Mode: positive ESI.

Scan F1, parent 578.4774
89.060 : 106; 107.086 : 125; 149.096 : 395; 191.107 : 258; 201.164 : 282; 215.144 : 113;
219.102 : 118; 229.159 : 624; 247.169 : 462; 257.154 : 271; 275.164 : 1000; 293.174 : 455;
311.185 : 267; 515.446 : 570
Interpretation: C35H64NO5+; most likely C35H60O5 as [M+NH4]+. No structure assigned. Eluted at 401 s.
Assigned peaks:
  515.446 C34H59O3+
  311.185 C17H27O5+
  293.174 C17H25O4+
  275.164 C17H23O3+
  257.154 C17H21O2+
  247.169 C16H23O2+
  229.159 C16H21O+
  219.102 C13H15O3+
  215.144 C15H19O+
  201.164 C15H21+
  191.107 C12H15O2+
  149.096 C10H13O+
  107.086 C8H11+

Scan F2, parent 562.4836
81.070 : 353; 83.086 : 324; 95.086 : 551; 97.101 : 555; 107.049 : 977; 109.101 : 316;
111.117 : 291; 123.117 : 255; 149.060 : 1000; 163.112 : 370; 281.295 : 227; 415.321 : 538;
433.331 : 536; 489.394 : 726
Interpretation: C35H64NO4+; most likely C35H60O4 as [M+NH4]+. No structure assigned. Eluted at 404 s.
Assigned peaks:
  489.394 C31H53O4+
  433.331 C27H45O4+
  163.112 C11H15O+
  149.060 C9H9O2+
  123.117 C9H15+
  111.117 C8H15+
  109.101 C8H13+
  107.049 C7H7O+
  97.101 C7H13+
  95.086 C7H11+
  83.086 C6H11+
  81.070 C6H9+

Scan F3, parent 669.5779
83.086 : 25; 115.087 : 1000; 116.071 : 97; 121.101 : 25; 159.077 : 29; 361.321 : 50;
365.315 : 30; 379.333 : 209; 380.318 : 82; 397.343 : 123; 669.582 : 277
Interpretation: C39H77N2O6+; most likely C39H76N2O6 as [M+H]+. No structure assigned. Class: Carboxylic acids and derivatives. Eluted at 406 s.
Assigned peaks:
  669.582 C39H77N2O6+ precursor
  397.343 C23H45N2O3+
  380.318 C23H42NO3+
  379.333 C23H43N2O2+
  361.321 C23H41N2O+
  116.071 C5H10NO2+
  115.087 C5H11N2O+
Ranked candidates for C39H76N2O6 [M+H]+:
  CCCCCCCCCCCCCCCC(CC(=O)NC(CCCN)C(=O)O)OC(=O)CC(O)CCCCCCCCCCCCC (in silico) 6%
  CC(C)CCCCCCCCCCCC(O)CC(=O)OC(CCCCCCCCCCCC(C)C)CC(=O)NC(CCCN)C(=O)O (in silico) 4%
  not listed 90%

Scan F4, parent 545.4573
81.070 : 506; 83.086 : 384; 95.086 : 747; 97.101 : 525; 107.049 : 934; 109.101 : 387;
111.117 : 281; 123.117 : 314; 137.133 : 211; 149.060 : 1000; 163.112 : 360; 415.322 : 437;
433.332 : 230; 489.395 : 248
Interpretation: Ion formula C35H61O4+; adduct and structure open. Eluted at 407 s.
Assigned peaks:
  489.395 C31H53O4+
  433.332 C27H45O4+
  415.322 C27H43O3+
  163.112 C11H15O+
  149.060 C9H9O2+
  137.133 C10H17+
  123.117 C9H15+
  111.117 C8H15+
  109.101 C8H13+
  107.049 C7H7O+
  97.101 C7H13+
  95.086 C7H11+
  83.086 C6H11+
  81.070 C6H9+

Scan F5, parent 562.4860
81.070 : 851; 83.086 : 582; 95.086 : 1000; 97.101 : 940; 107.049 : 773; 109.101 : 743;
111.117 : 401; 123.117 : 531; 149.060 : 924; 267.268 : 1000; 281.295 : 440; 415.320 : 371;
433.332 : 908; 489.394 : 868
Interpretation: C35H64NO4+; most likely C35H60O4 as [M+NH4]+. No structure assigned. Eluted at 409 s.
Assigned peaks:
  489.394 C31H53O4+
  433.332 C27H45O4+
  267.268 C18H35O+
  149.060 C9H9O2+
  123.117 C9H15+
  111.117 C8H15+
  109.101 C8H13+
  107.049 C7H7O+
  97.101 C7H13+
  95.086 C7H11+
  83.086 C6H11+
  81.070 C6H9+

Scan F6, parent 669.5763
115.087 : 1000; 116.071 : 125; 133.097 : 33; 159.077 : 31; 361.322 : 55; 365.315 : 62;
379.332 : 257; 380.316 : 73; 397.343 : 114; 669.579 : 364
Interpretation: C39H77N2O6+; most likely C39H76N2O6 as [M+H]+. No structure assigned. Eluted at 412 s.
Assigned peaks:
  669.579 C39H77N2O6+ precursor
  397.343 C23H45N2O3+
  380.316 C23H42NO3+
  379.332 C23H43N2O2+
  361.322 C23H41N2O+
  116.071 C5H10NO2+
  115.087 C5H11N2O+
Ranked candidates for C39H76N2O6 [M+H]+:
  CCCCCCCCCCCCCCCC(CC(=O)NC(CCCN)C(=O)O)OC(=O)CC(O)CCCCCCCCCCCCC (in silico) 6%
  CC(C)CCCCCCCCCCCC(O)CC(=O)OC(CCCCCCCCCCCC(C)C)CC(=O)NC(CCCN)C(=O)O (in silico) 4%
  not listed 90%

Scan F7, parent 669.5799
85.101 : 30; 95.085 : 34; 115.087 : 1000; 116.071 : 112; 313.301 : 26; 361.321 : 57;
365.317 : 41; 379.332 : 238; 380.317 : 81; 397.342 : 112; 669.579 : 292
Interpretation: C39H77N2O6+; most likely C39H76N2O6 as [M+H]+. No structure assigned. Class: Carboxylic acids and derivatives. Eluted at 415 s.
Assigned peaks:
  669.579 C39H77N2O6+ precursor
  397.342 C23H45N2O3+
  380.317 C23H42NO3+
  379.332 C23H43N2O2+
  365.317 C22H41N2O2+
  361.321 C23H41N2O+
  116.071 C5H10NO2+
  115.087 C5H11N2O+
Ranked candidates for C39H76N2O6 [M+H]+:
  CCCCCCCCCCCCCCCC(CC(=O)NC(CCCN)C(=O)O)OC(=O)CC(O)CCCCCCCCCCCCC (in silico) 6%
  CC(C)CCCCCCCCCCCC(O)CC(=O)OC(CCCCCCCCCCCC(C)C)CC(=O)NC(CCCN)C(=O)O (in silico) 4%
  not listed 90%

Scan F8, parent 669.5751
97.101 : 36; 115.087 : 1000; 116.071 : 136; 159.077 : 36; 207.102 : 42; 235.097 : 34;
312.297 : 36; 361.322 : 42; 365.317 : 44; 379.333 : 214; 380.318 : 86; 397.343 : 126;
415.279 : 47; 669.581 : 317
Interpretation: C39H77N2O6+; most likely C39H76N2O6 as [M+H]+. No structure assigned. Class: Carboxylic acids and derivatives. Eluted at 418 s.
Assigned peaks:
  669.581 C39H77N2O6+ precursor
  415.279 C21H39N2O6+
  397.343 C23H45N2O3+
  380.318 C23H42NO3+
  379.333 C23H43N2O2+
  365.317 C22H41N2O2+
  361.322 C23H41N2O+
  207.102 C12H15O3+
  116.071 C5H10NO2+
  115.087 C5H11N2O+
Ranked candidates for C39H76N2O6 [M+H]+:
  CCCCCCCCCCCCCCCC(CC(=O)NC(CCCN)C(=O)O)OC(=O)CC(O)CCCCCCCCCCCCC (in silico) 6%
  CC(C)CCCCCCCCCCCC(O)CC(=O)OC(CCCCCCCCCCCC(C)C)CC(=O)NC(CCCN)C(=O)O (in silico) 4%
  not listed 90%

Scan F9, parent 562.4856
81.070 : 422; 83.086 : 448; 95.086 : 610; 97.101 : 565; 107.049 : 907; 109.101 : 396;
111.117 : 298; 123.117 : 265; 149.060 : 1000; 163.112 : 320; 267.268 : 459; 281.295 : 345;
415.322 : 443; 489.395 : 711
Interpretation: C35H64NO4+; most likely C35H60O4 as [M+NH4]+. No structure assigned. Eluted at 418 s.
Assigned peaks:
  489.395 C31H53O4+
  267.268 C18H35O+
  163.112 C11H15O+
  149.060 C9H9O2+
  123.117 C9H15+
  111.117 C8H15+
  109.101 C8H13+
  107.049 C7H7O+
  97.101 C7H13+
  95.086 C7H11+
  83.086 C6H11+
  81.070 C6H9+

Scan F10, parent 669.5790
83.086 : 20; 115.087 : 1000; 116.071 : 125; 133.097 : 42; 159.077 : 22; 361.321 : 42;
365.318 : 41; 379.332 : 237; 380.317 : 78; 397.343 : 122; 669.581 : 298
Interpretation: C39H77N2O6+; most likely C39H76N2O6 as [M+H]+. No structure assigned. Class: Carboxylic acids and derivatives. Eluted at 420 s.
Assigned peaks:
  669.581 C39H77N2O6+ precursor
  397.343 C23H45N2O3+
  380.317 C23H42NO3+
  379.332 C23H43N2O2+
  365.318 C22H41N2O2+
  361.321 C23H41N2O+
  133.097 C5H13N2O2+
  116.071 C5H10NO2+
  115.087 C5H11N2O+
Ranked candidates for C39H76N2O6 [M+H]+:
  CCCCCCCCCCCCCCCC(CC(=O)NC(CCCN)C(=O)O)OC(=O)CC(O)CCCCCCCCCCCCC (in silico) 6%
  CC(C)CCCCCCCCCCCC(O)CC(=O)OC(CCCCCCCCCCCC(C)C)CC(=O)NC(CCCN)C(=O)O (in silico) 4%
  not listed 90%

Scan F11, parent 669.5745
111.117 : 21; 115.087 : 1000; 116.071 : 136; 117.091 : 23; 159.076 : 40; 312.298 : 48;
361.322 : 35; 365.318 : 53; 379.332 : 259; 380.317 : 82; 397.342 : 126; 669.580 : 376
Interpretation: C39H77N2O6+; most likely C39H76N2O6 as [M+H]+. No structure assigned. Class: Carboxylic acids and derivatives. Eluted at 422 s.
Assigned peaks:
  669.580 C39H77N2O6+ precursor
  397.342 C23H45N2O3+
  380.317 C23H42NO3+
  379.332 C23H43N2O2+
  365.318 C22H41N2O2+
  116.071 C5H10NO2+
  115.087 C5H11N2O+
Ranked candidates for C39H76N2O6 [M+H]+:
  CCCCCCCCCCCCCCCC(CC(=O)NC(CCCN)C(=O)O)OC(=O)CC(O)CCCCCCCCCCCCC (in silico) 6%
  CC(C)CCCCCCCCCCCC(O)CC(=O)OC(CCCCCCCCCCCC(C)C)CC(=O)NC(CCCN)C(=O)O (in silico) 4%
  not listed 90%

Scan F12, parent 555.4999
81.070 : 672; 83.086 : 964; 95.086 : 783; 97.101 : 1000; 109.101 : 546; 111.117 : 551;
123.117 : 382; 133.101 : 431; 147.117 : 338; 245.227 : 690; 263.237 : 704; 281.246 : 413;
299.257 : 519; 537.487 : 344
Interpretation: C34H67O5+; most likely C34H66O5 as [M+H]+. No structure assigned. Eluted at 423 s.
Assigned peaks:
  537.487 C34H65O4+
  299.257 C18H35O3+
  263.237 C18H31O+
  245.227 C18H29+
  147.117 C11H15+
  133.101 C10H13+
  123.117 C9H15+
  111.117 C8H15+
  109.101 C8H13+
  97.101 C7H13+
  95.086 C7H11+
  83.086 C6H11+
  81.070 C6H9+

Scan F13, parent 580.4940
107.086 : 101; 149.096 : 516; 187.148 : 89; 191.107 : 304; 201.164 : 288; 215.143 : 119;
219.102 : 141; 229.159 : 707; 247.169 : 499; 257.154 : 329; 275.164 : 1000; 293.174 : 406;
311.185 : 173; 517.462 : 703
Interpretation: C35H66NO5+; most likely C35H62O5 as [M+NH4]+. No structure assigned. Eluted at 430 s.
Assigned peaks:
  517.462 C34H61O3+
  311.185 C17H27O5+
  293.174 C17H25O4+
  275.164 C17H23O3+
  257.154 C17H21O2+
  247.169 C16H23O2+
  229.159 C16H21O+
  219.102 C13H15O3+
  215.143 C15H19O+
  201.164 C15H21+
  191.107 C12H15O2+
  187.148 C14H19+
  149.096 C10H13O+
  107.086 C8H11+

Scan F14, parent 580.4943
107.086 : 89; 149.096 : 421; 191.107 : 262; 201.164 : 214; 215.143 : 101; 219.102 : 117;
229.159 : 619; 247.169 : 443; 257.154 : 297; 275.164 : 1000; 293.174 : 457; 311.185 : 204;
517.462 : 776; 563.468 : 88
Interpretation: C35H66NO5+; most likely C35H62O5 as [M+NH4]+. No structure assigned. Eluted at 435 s.
Assigned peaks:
  563.468 C35H63O5+
  517.462 C34H61O3+
  311.185 C17H27O5+
  293.174 C17H25O4+
  275.164 C17H23O3+
  257.154 C17H21O2+
  247.169 C16H23O2+
  229.159 C16H21O+
  219.102 C13H15O3+
  215.143 C15H19O+
  201.164 C15H21+
  191.107 C12H15O2+
  149.096 C10H13O+
  107.086 C8H11+

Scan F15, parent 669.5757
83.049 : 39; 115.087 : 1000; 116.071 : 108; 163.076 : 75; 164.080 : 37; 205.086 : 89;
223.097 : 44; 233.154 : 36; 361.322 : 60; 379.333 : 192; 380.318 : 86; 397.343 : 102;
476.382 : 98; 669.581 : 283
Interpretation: C39H77N2O6+; most likely C39H76N2O6 as [M+H]+. No structure assigned. Eluted at 436 s.
Assigned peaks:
  669.581 C39H77N2O6+ precursor
  397.343 C23H45N2O3+
  379.333 C23H43N2O2+
  361.322 C23H41N2O+
  223.097 C12H15O4+
  205.086 C12H13O3+
  163.076 C10H11O2+
  116.071 C5H10NO2+
  115.087 C5H11N2O+
Ranked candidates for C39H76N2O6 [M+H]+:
  CCCCCCCCCCCCCCCC(CC(=O)NC(CCCN)C(=O)O)OC(=O)CC(O)CCCCCCCCCCCCC (in silico) 6%
  CC(C)CCCCCCCCCCCC(O)CC(=O)OC(CCCCCCCCCCCC(C)C)CC(=O)NC(CCCN)C(=O)O (in silico) 4%
  not listed 90%

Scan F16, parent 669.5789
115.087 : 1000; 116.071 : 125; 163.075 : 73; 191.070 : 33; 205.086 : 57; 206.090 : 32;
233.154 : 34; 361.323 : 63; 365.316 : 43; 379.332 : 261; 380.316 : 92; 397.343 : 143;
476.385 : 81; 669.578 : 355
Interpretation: C39H77N2O6+; most likely C39H76N2O6 as [M+H]+. No structure assigned. Class: Carboxylic acids and derivatives. Eluted at 438 s.
Assigned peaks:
  669.578 C39H77N2O6+ precursor
  397.343 C23H45N2O3+
  380.316 C23H42NO3+
  379.332 C23H43N2O2+
  365.316 C22H41N2O2+
  361.323 C23H41N2O+
  205.086 C12H13O3+
  163.075 C10H11O2+
  116.071 C5H10NO2+
  115.087 C5H11N2O+
Ranked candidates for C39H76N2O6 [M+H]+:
  CCCCCCCCCCCCCCCC(CC(=O)NC(CCCN)C(=O)O)OC(=O)CC(O)CCCCCCCCCCCCC (in silico) 6%
  CC(C)CCCCCCCCCCCC(O)CC(=O)OC(CCCCCCCCCCCC(C)C)CC(=O)NC(CCCN)C(=O)O (in silico) 4%
  not listed 90%

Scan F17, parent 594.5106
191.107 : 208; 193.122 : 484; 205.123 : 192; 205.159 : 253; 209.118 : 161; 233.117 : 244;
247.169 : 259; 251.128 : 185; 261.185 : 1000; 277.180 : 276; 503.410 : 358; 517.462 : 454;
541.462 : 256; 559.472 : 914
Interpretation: C36H68NO5+; most likely C36H64O5 as [M+NH4]+. No structure assigned. Eluted at 438 s.
Assigned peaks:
  559.472 C36H63O4+
  541.462 C36H61O3+
  517.462 C34H61O3+
  277.180 C17H25O3+
  261.185 C17H25O2+
  251.128 C14H19O4+
  247.169 C16H23O2+
  233.117 C14H17O3+
  209.118 C12H17O3+
  205.159 C14H21O+
  205.123 C13H17O2+
  193.122 C12H17O2+
  191.107 C12H15O2+

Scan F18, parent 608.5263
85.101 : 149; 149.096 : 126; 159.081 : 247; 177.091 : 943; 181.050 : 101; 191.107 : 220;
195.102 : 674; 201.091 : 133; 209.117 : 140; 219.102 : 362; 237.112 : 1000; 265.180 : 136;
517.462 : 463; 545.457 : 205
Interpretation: C37H70NO5+; most likely C37H66O5 as [M+NH4]+. No structure assigned. Eluted at 441 s.
Assigned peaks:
  545.457 C35H61O4+
  517.462 C34H61O3+
  265.180 C16H25O3+
  237.112 C13H17O4+
  219.102 C13H15O3+
  209.117 C12H17O3+
  201.091 C13H13O2+
  195.102 C11H15O3+
  191.107 C12H15O2+
  181.050 C9H9O4+
  177.091 C11H13O2+
  159.081 C11H11O+
  149.096 C10H13O+
  85.101 C6H13+

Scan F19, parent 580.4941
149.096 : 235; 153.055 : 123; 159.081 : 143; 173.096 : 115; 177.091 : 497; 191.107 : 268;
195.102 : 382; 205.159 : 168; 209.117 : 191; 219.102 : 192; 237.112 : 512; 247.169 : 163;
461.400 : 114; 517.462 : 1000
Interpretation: C35H66NO5+; most likely C35H62O5 as [M+NH4]+. No structure assigned. Eluted at 441 s.
Assigned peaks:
  517.462 C34H61O3+
  461.400 C30H53O3+
  247.169 C16H23O2+
  237.112 C13H17O4+
  219.102 C13H15O3+
  209.117 C12H17O3+
  205.159 C14H21O+
  195.102 C11H15O3+
  191.107 C12H15O2+
  177.091 C11H13O2+
  173.096 C12H13O+
  159.081 C11H11O+
  153.055 C8H9O3+
  149.096 C10H13O+

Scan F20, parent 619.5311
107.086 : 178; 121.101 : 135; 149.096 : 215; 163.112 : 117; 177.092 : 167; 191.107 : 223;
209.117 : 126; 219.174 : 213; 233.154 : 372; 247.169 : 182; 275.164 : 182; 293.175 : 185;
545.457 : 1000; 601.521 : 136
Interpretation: Tentative composition C39H71O5+. Another ion of the same compound would help confirm this. Eluted at 449 s.
Assigned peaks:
  601.521 C39H69O4+
  545.457 C35H61O4+
  293.175 C17H25O4+
  275.164 C17H23O3+
  247.169 C16H23O2+
  233.154 C15H21O2+
  219.174 C15H23O+
  209.117 C12H17O3+
  191.107 C12H15O2+
  177.092 C11H13O2+
  163.112 C11H15O+
  149.096 C10H13O+
  121.101 C9H13+
  107.086 C8H11+

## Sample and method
Source: Amycolatopsis
Mass spectrometer: Q-Exactive
Study design: Non-targeted MS/MS profiling of extracts from Amycolatopsis cell cultures, with blank runs included.
Preparation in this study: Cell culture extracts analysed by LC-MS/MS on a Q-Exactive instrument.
Run details: method: Q-Exactive LC-MS/MS; material: cell culture extract
Project: Amycolatopsis Extracts
Accession: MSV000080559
